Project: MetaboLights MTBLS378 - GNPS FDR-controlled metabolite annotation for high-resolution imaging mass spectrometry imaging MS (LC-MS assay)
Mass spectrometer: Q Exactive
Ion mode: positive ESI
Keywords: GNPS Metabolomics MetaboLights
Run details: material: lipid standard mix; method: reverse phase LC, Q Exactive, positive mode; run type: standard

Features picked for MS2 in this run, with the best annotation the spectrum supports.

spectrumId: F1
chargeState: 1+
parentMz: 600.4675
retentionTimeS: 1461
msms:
- [57.071, 12, "C4H9+"]
- [89.060, 46, "C4H9O2+"]
- [133.086, 10, "C6H13O3+"]
- [144.063, 6]
- [212.913, 6]
- [264.269, 76, "C18H34N+"]
- [312.235, 7, "C21H30NO+"]
- [600.472, 100, "precursor"]
Interpretation: Composition C30H66NO10+; not identified further. Class: Organooxygen compounds. (p = 1.00)

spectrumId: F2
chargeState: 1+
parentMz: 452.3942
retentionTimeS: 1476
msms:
- [60.082, 5]
- [71.033, 24]
- [71.037, 44]
- [85.974, 5]
- [89.060, 69]
- [133.087, 37]
- [239.149, 100, "C10H23O6+"]
- [345.911, 6]
- [435.368, 41, "C24H51O6+ (NH3 lost)"]
- [452.398, 39, "precursor"]
Interpretation: Composition C24H54NO6+; not identified further. Class: Organooxygen compounds. (p = 1.00)

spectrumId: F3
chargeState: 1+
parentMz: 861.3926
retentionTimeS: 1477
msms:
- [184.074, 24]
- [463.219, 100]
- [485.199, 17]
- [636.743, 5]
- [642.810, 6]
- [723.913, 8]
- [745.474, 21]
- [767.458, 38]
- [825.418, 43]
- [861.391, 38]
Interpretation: Unassigned.

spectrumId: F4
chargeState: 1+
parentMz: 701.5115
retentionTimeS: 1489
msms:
- [67.055, 11, "C5H7+"]
- [69.071, 17, "C5H9+"]
- [81.071, 18, "C6H9+"]
- [83.086, 17, "C6H11+"]
- [95.086, 20, "C7H11+"]
- [97.102, 10, "C7H13+"]
- [109.102, 8, "C8H13+"]
- [121.102, 11, "C9H13+"]
- [135.117, 9, "C10H15+"]
- [603.535, 100, "C39H71O4+ (H3PO4 lost)"]
Interpretation: Likely formula C39H73O8P ([M+H]+, ion C39H74O8P+). Class: Glycerophospholipids. (p = 1.00)

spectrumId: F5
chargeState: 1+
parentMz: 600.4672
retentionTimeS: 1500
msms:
- [71.903, 27]
- [89.060, 30, "C4H9O2+"]
- [133.086, 11, "C6H13O3+"]
- [264.269, 54, "C18H34N+"]
- [336.078, 6]
- [385.769, 6]
- [415.253, 5]
- [439.374, 6]
- [600.469, 100, "precursor"]
Interpretation: Composition C30H66NO10+; not identified further. Class: Organooxygen compounds. (p = 1.00)

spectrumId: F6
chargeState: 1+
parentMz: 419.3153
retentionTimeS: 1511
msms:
- [57.071, 6, "C4H9+"]
- [71.086, 9, "C5H11+"]
- [85.102, 6, "C6H13+"]
- [107.050, 100, "C7H7O+"]
- [121.065, 3]
- [149.024, 3]
- [149.060, 30, "C9H9O2+"]
- [155.010, 6]
- [167.070, 10, "C9H11O3+"]
- [265.253, 3]
Interpretation: Composition C26H43O4+; not identified further. (p = 1.00)

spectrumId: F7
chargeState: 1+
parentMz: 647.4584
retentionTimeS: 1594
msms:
- [57.071, 14, "C4H9+"]
- [147.117, 11, "C11H15+"]
- [189.164, 4, "C14H21+"]
- [235.053, 3, "C12H12O3P+"]
- [291.114, 12]
- [347.177, 18, "C20H28O3P+"]
- [385.230, 3]
- [441.292, 16]
- [591.394, 2]
- [647.459, 100, "precursor"]
Interpretation: Likely formula C42H63O3P ([M+H]+, ion C42H64O3P+). Class: Benzene and substituted derivatives. (p = 0.95).
Structure candidates for C42H63O3P [M+H]+, most likely first: 30% Irgafos 168, CC(C)(C)c1ccc(OP(Oc2ccc(C(C)(C)C)cc2C(C)(C)C)Oc2ccc(C(C)(C)C)cc2C(C)(C)C)c(C(C)(C)C)c1; 7% tris(3,5-ditert-butylphenyl) phosphite, CC(C)(C)c1cc(OP(Oc2cc(C(C)(C)C)cc(C(C)(C)C)c2)Oc2cc(C(C)(C)C)cc(C(C)(C)C)c2)cc(C(C)(C)C)c1; 63% other

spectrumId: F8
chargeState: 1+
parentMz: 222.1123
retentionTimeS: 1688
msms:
- [58.066, 24, "C3H8N+ (C9H8O3 lost)"]
- [58.912, 2]
- [69.996, 2]
- [91.055, 3, "C7H7+ (C5H9NO3 lost)"]
- [119.049, 21, "C8H7O+ (C4H9NO2 lost)"]
- [135.045, 3, "C8H7O2+ (C4H9NO lost)"]
- [163.039, 10, "C9H7O3+ (C3H9N lost)"]
- [178.123, 34, "C11H16NO+ (CO2 lost)"]
- [194.804, 2]
- [222.112, 100, "precursor"]
Interpretation: Composition C12H16NO3+; not identified further. (p = 1.00).
Structure candidates for C12H16NO3 [M]+, most likely first: 9% C[N+](C)(C)CC(=O)c1ccc(C(=O)O)cc1 (in silico); 7% C[N+](C)(C)C(C(=O)O)C(=O)c1ccccc1 (in silico); 84% other
